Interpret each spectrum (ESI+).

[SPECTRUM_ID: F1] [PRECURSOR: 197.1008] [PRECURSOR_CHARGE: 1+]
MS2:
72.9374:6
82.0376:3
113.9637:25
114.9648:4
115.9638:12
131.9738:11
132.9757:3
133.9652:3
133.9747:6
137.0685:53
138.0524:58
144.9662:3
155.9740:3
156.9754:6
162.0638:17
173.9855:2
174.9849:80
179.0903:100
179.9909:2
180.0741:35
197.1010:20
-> Likely formula C6H14N4O2 ([M+Na]+, ion C6H14N4NaO2+). Estimated probability 0.99. Retention time: 17 s.
Candidates for C6H14N4O2 [M+Na]+, with the chance of each: Arginine, NC(N)=NCCCC(N)C(=O)O: 0.47; other: 0.53
Annotated peaks: m/z 137.0685 C5H10N2NaO+ (CH4N2O lost); m/z 138.0524 C5H9NNaO2+ (CH5N3 lost); m/z 179.0903 C6H12N4NaO+ (H2O lost); m/z 180.0741 C6H11N3NaO2+ (NH3 lost); m/z 197.1010 precursor

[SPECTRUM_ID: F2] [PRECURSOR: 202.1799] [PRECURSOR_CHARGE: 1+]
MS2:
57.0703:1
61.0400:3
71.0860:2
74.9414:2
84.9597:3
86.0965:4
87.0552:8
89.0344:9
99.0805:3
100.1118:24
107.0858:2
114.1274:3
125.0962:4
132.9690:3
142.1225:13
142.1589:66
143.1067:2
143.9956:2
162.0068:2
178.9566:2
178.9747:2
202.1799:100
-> Likely formula C11H23NO2 ([M+H]+, ion C11H24NO2+). Estimated probability 0.99. Retention time: 207 s.
Annotated peaks: m/z 86.0965 C5H12N+; m/z 99.0805 C6H11O+; m/z 100.1118 C6H14N+; m/z 114.1274 C7H16N+ (C4H8O2 lost); m/z 125.0962 C8H13O+ (C3H11NO lost); m/z 142.1225 C8H16NO+ (C3H8O lost); m/z 142.1589 C9H20N+ (C2H4O2 lost); m/z 202.1799 precursor

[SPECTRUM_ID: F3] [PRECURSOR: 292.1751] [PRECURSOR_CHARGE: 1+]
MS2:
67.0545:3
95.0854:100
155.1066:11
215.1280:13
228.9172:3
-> Likely formula C13H22O6 ([M+NH4]+, ion C13H26NO6+). Likely class: Carboxylic acids and derivatives. Estimated probability 1.00. Retention time: 345 s.
Annotated peaks: m/z 95.0854 C7H11+; m/z 155.1066 C9H15O2+; m/z 215.1280 C11H19O4+ (C2H7NO2 lost)

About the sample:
Source given for the study: food fermentation metagenome
Acquired on: Q Exactive
Preparation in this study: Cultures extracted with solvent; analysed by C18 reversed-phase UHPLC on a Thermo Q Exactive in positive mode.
Method: C18 RP-UHPLC positive, Q Exactive
Title: cheese cultures - Jan 2018
Accession: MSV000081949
